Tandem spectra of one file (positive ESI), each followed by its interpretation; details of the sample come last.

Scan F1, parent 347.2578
71.086 673 C5H11+
81.070 382 C6H9+
85.065 368 C5H9O+
91.054 318 C7H7+
99.080 405 C6H11O+
121.101 378 C9H13+
133.101 665 C10H13+
145.101 498 C11H13+
159.117 324 C12H15+ (loss of C10H20O3)
163.112 999 C11H15O+ (loss of C11H20O2)
165.127 777 C11H17O+ (loss of C11H18O2)
297.222 350 C21H29O+ (loss of CH6O2)
315.231 698 C21H31O2+ (loss of CH4O)
347.258 438 C22H35O3+ precursor
Call: Ion formula C22H35O3+; adduct and structure open. Estimated probability 1.00. Retention 445 s.

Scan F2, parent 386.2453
81.070 81 C6H9+
93.070 196 C7H9+
95.085 148 C7H11+
100.112 999 C6H14N+
107.086 88 C8H11+
109.101 93 C8H13+
121.101 91 C9H13+
145.101 52 C11H13+
146.117 819
149.132 65 C11H17+
177.164 77 C13H21+
187.148 77 C14H19+ (loss of C11H14NNaO)
205.159 85 C14H21O+ (loss of C11H12NNa)
386.244 491 C25H33NNaO+ precursor
Call: Ion formula C25H33NNaO+; adduct and structure open. This ion alone may not settle the call. Estimated probability 0.93. Retention 443 s.

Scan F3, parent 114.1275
58.066 999 C3H8N+ (loss of C4H8)
71.086 182 C5H11+ (loss of C2H5N)
72.081 33
103.965 28
114.128 330 C7H16N+ precursor
Call: Ion formula C7H16N+; adduct and structure open. Estimated probability 0.98. Retention 652 s.

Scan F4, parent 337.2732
64.978 103
69.070 108 C5H9+
71.086 109 C5H11+
81.070 145 C6H9+
83.085 84 C6H11+
93.070 108 C7H9+
95.085 115 C7H11+
99.080 73 C6H11O+
107.085 97 C8H11+
109.101 82 C8H13+
121.101 71 C9H13+
221.190 135 C15H25O+ (loss of C6H12O2)
319.263 285 C21H35O2+ (loss of H2O)
337.273 999 C21H37O3+ precursor
Call: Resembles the [M+H]+ spectrum of FA 18:3;O (m/z 295.2268); the precursor differs by +C3H6. So [M+H]+ of C21H36O3. Treat the relationship as a lead only. Retention 502 s.

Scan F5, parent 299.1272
83.013 506 C4H3O2+
139.039 231 C7H7O3+ (loss of C11H12O)
145.101 495 C11H13+ (loss of C7H6O4)
169.101 113 C13H13+ (loss of C5H6O4)
173.096 999 C12H13O+ (loss of C6H6O3)
187.112 176 C13H15O+ (loss of C5H4O3)
197.096 407 C14H13O+ (loss of C4H6O3)
207.117 116 C16H15+ (loss of C2H4O4)
215.106 192 C14H15O2+ (loss of C4H4O2)
225.127 166 C16H17O+ (loss of C2H2O3)
235.112 185 C17H15O+ (loss of CH2O2 + H2O)
253.122 297 C17H17O2+ (loss of CH2O2)
281.117 521 C18H17O3+ (loss of H2O)
299.128 474 C18H19O4+ precursor
Call: Ion formula C18H19O4+; adduct and structure open. Estimated probability 1.00. Retention 433 s.

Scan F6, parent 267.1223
55.055 21 C4H7+
71.049 128 C4H7O+ (loss of C10H12O4)
83.049 181 C5H7O+ (loss of C9H12O4)
101.060 73 C5H9O2+ (loss of C9H10O3)
107.049 999 C7H7O+ (loss of C7H12O4)
121.065 23 C8H9O+ (loss of C6H10O4)
149.059 31 C9H9O2+ (loss of C5H10O3)
159.080 69
161.080 27
267.123 357 C14H19O5+ precursor
Call: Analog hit: Phomopsolid B | CC=C(C)C(=O)OC1C=CC(=O)OC1C=CC(O)C(C)O | [M+H-H2O]+ | delta -12.0000 | -C. Ion formula C14H19O5+. Treat the relationship as a lead only. Retention 477 s.

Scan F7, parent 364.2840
81.070 58 C6H9+
86.096 715 C5H12N+
93.070 58 C7H9+
95.086 252 C7H11+
107.085 83 C8H11+
109.101 60 C8H13+
121.101 66 C9H13+
132.102 999 C6H14NO2+
135.117 119 C10H15+
137.132 84 C10H17+
163.111 191
233.190 58 C16H25O+ (loss of C6H13NO2)
294.206 61
364.287 232 C22H38NO3+ precursor
Call: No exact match. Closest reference: FA 16:1 amide of leucine ([M+H]+ 368.3159), shifted by -4.0313 (-H4). So [M+H]+ of C22H37NO3. Likely change: four fewer hydrogens (two more double bonds or rings). The scaffold is a hypothesis. Retention 453 s.

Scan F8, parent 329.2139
55.018 999 C3H3O+
57.070 49 C4H9+
60.067 21
71.085 29
73.029 43 C3H5O2+
76.066 26
89.005 365 C3H5OS+
110.133 30
115.021 300 C5H7OS+
143.016 494 C6H7O2S+ (loss of C12H26O)
Call: Precursor ion composition C18H33O3S+; no structure assigned. Retention 508 s.

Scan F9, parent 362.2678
67.054 138 C5H7+
79.054 140 C6H7+
81.070 265 C6H9+
86.096 999 C5H12N+
93.070 226 C7H9+
95.085 260 C7H11+
105.070 148 C8H9+
107.085 402 C8H11+
109.101 162 C8H13+
116.071 172 C5H10NO2+
119.085 142 C9H11+
132.102 201 C6H14NO2+
149.132 124 C11H17+
362.269 220 C22H36NO3+ precursor
Call: Ion formula C22H36NO3+; adduct and structure open. Estimated probability 0.99. Retention 430 s.

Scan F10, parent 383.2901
71.086 115 C5H11+
81.070 71 C6H9+
121.101 253 C9H13+
123.117 62 C9H15+
134.096 70 C9H12N+
149.096 180 C10H13O+
166.122 131 C10H16NO+
167.107 244 C10H15O2+
176.106 281 C11H14NO+
189.990 68
194.117 999 C11H16NO2+ (loss of C10H23NO2)
212.128 847 C11H18NO3+ (loss of C10H21NO)
274.209 64
324.253 104 C19H34NO3+ (loss of C2H5NO)
Call: C21H39N2O4+; most likely C21H35NO4 as [M+NH4]+. No structure assigned. Estimated probability 0.96. Retention 449 s.

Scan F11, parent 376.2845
81.070 147 C6H9+
86.060 999 C4H8NO+
86.097 226 C5H12N+
95.085 104 C7H11+
107.085 161 C8H11+
109.101 106 C8H13+
119.085 498 C9H11+
121.101 125 C9H13+
126.091 99 C7H12NO+
145.101 818 C11H13+
149.132 93 C11H17+
159.117 279 C12H15+
226.144 410 C12H20NO3+ (loss of C11H18)
230.154 97 C15H20NO+ (loss of C8H18O2)
Call: Ion formula C23H38NO3+; adduct and structure open. Estimated probability 1.00. Retention 444 s.

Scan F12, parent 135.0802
55.018 54 C3H3O+ (loss of C6H8)
79.054 68 C6H7+ (loss of C3H4O)
81.070 10 C6H9+ (loss of C3H2O)
91.054 40 C7H7+ (loss of C2H4O)
93.070 48 C7H9+ (loss of C2H2O)
95.049 9 C6H7O+ (loss of C3H4)
105.070 39 C8H9+ (loss of CH2O)
107.049 17 C7H7O+ (loss of C2H4)
107.085 115 C8H11+ (loss of CO)
109.065 10
115.054 31
117.070 154 C9H9+ (loss of H2O)
133.065 10
135.080 999 C9H11O+ precursor
Call: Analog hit: cinnamaldehyde | O=CC=Cc1ccccc1 | [M+H]+ | delta +2.0157 | +H2. Ion C9H11O+, neutral C9H10O. Suggests two more hydrogens (a reduced form). Treat the relationship as a lead only. Retention 469 s.

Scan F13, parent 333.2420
81.070 240 C6H9+
93.070 226 C7H9+
95.085 200 C7H11+
97.065 312 C6H9O+
107.085 283 C8H11+
109.065 429 C7H9O+
119.085 191 C9H11+
121.065 245 C8H9O+
121.101 182 C9H13+
133.101 177 C10H13+
135.080 192 C9H11O+ (loss of C12H22O2)
163.111 627 C11H15O+ (loss of C10H18O2)
165.128 321 C11H17O+ (loss of C10H16O2)
333.242 999 C21H33O3+ precursor
Call: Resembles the [M+H-H2O]+ spectrum of FA 18:4;O (m/z 275.2006); the precursor differs by +C3H6O. Ion formula C21H33O3+. The formula is firmer than the structure. Retention 450 s.

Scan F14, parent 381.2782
67.055 224 C5H7+
81.070 267 C6H9+
91.054 210 C7H7+
93.070 176 C7H9+
95.086 186 C7H11+
105.070 154 C8H9+
107.086 183 C8H11+
119.085 155 C9H11+
121.101 289 C9H13+
131.085 195 C10H11+
133.101 185 C10H13+
135.044 169 C8H7O2+
145.101 175 C11H13+
381.278 999 C26H37O2+ precursor
Call: Ion formula C26H37O2+; adduct and structure open. Estimated probability 0.97. Retention 466 s.

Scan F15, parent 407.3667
69.070 309 C5H9+
81.070 331 C6H9+
83.086 189 C6H11+
95.085 401 C7H11+
107.085 226 C8H11+
109.101 356 C8H13+
121.101 293 C9H13+
123.117 213 C9H15+
133.101 183 C10H13+
135.117 209 C10H15+
147.117 200 C11H15+
149.132 220 C11H17+
159.117 168 C12H15+
407.367 999 C30H47+ precursor
Call: Ion formula C30H47+; adduct and structure open. Estimated probability 0.97. Retention 522 s.

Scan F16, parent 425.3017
57.034 46 C3H5O+
57.070 188 C4H9+
71.086 189 C5H11+
75.044 333 C3H7O2+
75.107 26
83.086 25
85.101 131 C6H13+
97.101 35
113.000 999 CH6O4P+
122.139 25
169.026 25
169.099 26
407.295 26
425.306 61 C21H46O6P+ precursor
Call: C21H46O6P+; most likely C21H45O6P as [M+H]+. No structure assigned. Likely class: Glycerophospholipids. Estimated probability 0.96. Retention 435 s.
Candidates for C21H45O6P [M+H]+, with the chance of each: CCCCCCCCCCCCCCCCCOCC(O)COP(=O)(O)OC (in silico), p=0.15 | COP(=O)(O)OCC(O)COCCCCCCCCCCCCCCC(C)C (in silico), p=0.03 | CCCCCCCC(C)CCCCCCCCOCC(O)COP(=O)(O)OC (in silico), p=0.03 | other, p=0.79

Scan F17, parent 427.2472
83.013 156 C4H3O2+
95.085 183 C7H11+
107.049 156 C7H7O+
121.065 280 C8H9O+
135.080 999 C9H11O+
145.101 174 C11H13+
147.081 158 C10H11O+
153.055 221 C8H9O3+
161.096 439 C11H13O+
173.096 188 C12H13O+
185.132 149 C14H17+
229.159 154 C16H21O+ (loss of C10H14O4)
269.190 245 C19H25O+ (loss of C7H10O4)
395.221 240 C25H31O4+ (loss of CH4O)
Call: C26H35O5+; most likely C26H34O5 as [M+H]+. No structure assigned. Likely class: Prenol lipids. Estimated probability 0.83. Retention 432 s.

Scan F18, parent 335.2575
71.086 238 C5H11+
81.070 155 C6H9+
93.070 90 C7H9+
95.085 95 C7H11+
99.080 160 C6H11O+
105.070 68 C8H9+
107.085 86 C8H11+
109.065 84
119.085 82 C9H11+
133.101 80 C10H13+
145.101 85 C11H13+ (loss of C10H22O3)
165.127 999 C11H17O+ (loss of C10H18O2)
317.247 129 C21H33O2+ (loss of H2O)
335.257 486 C21H35O3+ precursor
Call: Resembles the [M+H-H2O]+ spectrum of FA 18:2;O (m/z 279.2319); the precursor differs by +C3H4O. That gives C21H35O3+. The link is tentative. Retention 481 s.

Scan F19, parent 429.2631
95.085 422 C7H11+
121.101 334 C9H13+
131.085 147 C10H11+
135.080 999 C9H11O+
153.054 246 C8H9O3+
159.117 174 C12H15+
179.070 203 C10H11O3+
185.132 140 C14H17+
187.148 203 C14H19+
213.164 180 C16H21+
253.194 275 C19H25+ (loss of C7H12O5)
271.205 293 C19H27O+ (loss of C7H10O4)
379.226 283 C25H31O3+ (loss of CH6O2)
397.237 149 C25H33O4+ (loss of CH4O)
Call: C26H37O5+; most likely C26H36O5 as [M+H]+. No structure assigned. Estimated probability 0.85. Retention 445 s.

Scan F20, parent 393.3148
52.961 46
57.070 61 C4H9+
64.025 41
69.070 394 C5H9+
83.086 94 C6H11+
109.101 89 C8H13+
154.935 63
173.096 95 C12H13O+
253.159 93 C18H21O+ (loss of C10H20)
268.182 953 C19H24O+•
296.874 64
318.742 57
337.269 56
393.315 999 C28H41O+ precursor
Call: Ion formula C28H41O+; adduct and structure open. Likely class: Steroids and steroid derivatives. Estimated probability 0.91. Retention 579 s.

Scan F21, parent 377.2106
57.070 79 C4H9+
71.086 84 C5H11+
89.060 124
109.101 79 C8H13+
121.065 127 C8H9O+
135.080 140 C9H11O+
159.117 77 C12H15+
161.096 102 C11H13O+
173.096 90 C12H13O+
183.117 115 C14H15+ (loss of C11H14O3)
251.179 117 C19H23+ (loss of C6H6O3)
349.217 121 C24H29O2+ (loss of CO)
359.201 141 C25H27O2+ (loss of H2O)
377.211 999 C25H29O3+ precursor
Call: Ion formula C25H29O3+; adduct and structure open. Estimated probability 0.94. Retention 433 s.

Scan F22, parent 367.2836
69.070 144 C5H9+
71.086 327 C5H11+
81.070 270 C6H9+
95.085 176 C7H11+
99.080 279 C6H11O+
119.085 175 C9H11+
133.101 163 C10H13+
161.132 148 C12H17+
165.127 772 C11H17O+
209.190 276 C14H25O+ (loss of C8H14O3)
289.251 253 C20H33O+ (loss of C2H6O3)
317.247 999 C21H33O2+ (loss of CH6O2)
335.258 339 C21H35O3+ (loss of CH4O)
349.274 622 C22H37O3+ (loss of H2O)
Call: Ion formula C22H39O4+; adduct and structure open. Estimated probability 0.99. Retention 465 s.

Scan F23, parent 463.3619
57.034 278 C3H5O+
57.070 566 C4H9+
69.034 312 C4H5O+
71.086 556 C5H11+
73.029 125 C3H5O2+
75.044 444 C3H7O2+
85.101 465 C6H13+
87.044 182 C4H7O2+
93.055 103 C3H9O3+
97.028 999 C5H5O2+
115.039 301 C5H7O3+
153.054 361 C8H9O3+
171.065 108 C8H11O4+
191.091 125 C8H15O5+
Call: C25H51O7+; most likely C25H50O7 as [M+H]+. No structure assigned. Estimated probability 0.94. Retention 431 s.
Candidates for C25H50O7 [M+H]+, with the chance of each: sacrotride A, CCCCCCC(C)CCCCCCCCCOCC(O)COC1C(O)C(O)C(O)C1O, p=0.20 | CC(C)CCCCCCCCCCCCCCOCC(O)COC1C(O)C(O)C(O)C1O, p=0.09 | CCCCCCCCCCCCCCCCCOCC(O)COC1C(O)C(O)C(O)C1O (in silico), p=0.03 | other, p=0.68

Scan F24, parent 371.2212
69.034 207 C4H5O+
81.070 168 C6H9+
95.049 419 C6H7O+
95.085 184 C7H11+
119.085 195 C9H11+
121.065 425 C8H9O+
121.101 171 C9H13+
135.080 999 C9H11O+
147.080 245 C10H11O+
147.117 167 C11H15+
161.096 710 C11H13O+
175.111 405 C12H15O+ (loss of C11H16O3)
311.200 433 C21H27O2+ (loss of C2H4O2)
371.220 349 C23H31O4+ precursor
Call: Ion formula C23H31O4+; adduct and structure open. Estimated probability 1.00. Retention 464 s.

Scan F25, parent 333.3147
81.070 116 C6H9+
95.085 111 C7H11+
95.942 55
107.085 139 C8H11+
109.101 161 C8H13+
112.056 60
121.101 81 C9H13+
123.117 97 C9H15+
135.117 69 C10H15+ (loss of C13H26O)
149.132 308 C11H17+ (loss of C12H24O)
163.148 999 C12H19+ (loss of C11H22O)
191.180 90 C14H23+ (loss of C9H18O)
245.134 56
333.316 249 C23H41O+ precursor
Call: Ion formula C23H41O+; adduct and structure open. Likely class: Prenol lipids. Estimated probability 0.99. Retention 478 s.

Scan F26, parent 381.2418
131.085 114 C10H11+
135.080 999 C9H11O+
145.101 95 C11H13+
149.096 82 C10H13O+
157.101 99 C12H13+
159.117 100 C12H15+
177.091 101 C11H13O2+
185.132 118 C14H17+ (loss of C11H16O3)
187.148 77 C14H19+ (loss of C11H14O3)
213.163 84 C16H21+ (loss of C9H12O3)
231.138 90 C15H19O2+ (loss of C10H14O)
245.153 202 C16H21O2+ (loss of C9H12O)
363.232 112 C25H31O2+ (loss of H2O)
381.242 493 C25H33O3+ precursor
Call: Ion formula C25H33O3+; adduct and structure open. Estimated probability 0.99. Retention 435 s.

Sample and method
Source given for the study: environmental samples
Mass spectrometer: Q Exactive
Method: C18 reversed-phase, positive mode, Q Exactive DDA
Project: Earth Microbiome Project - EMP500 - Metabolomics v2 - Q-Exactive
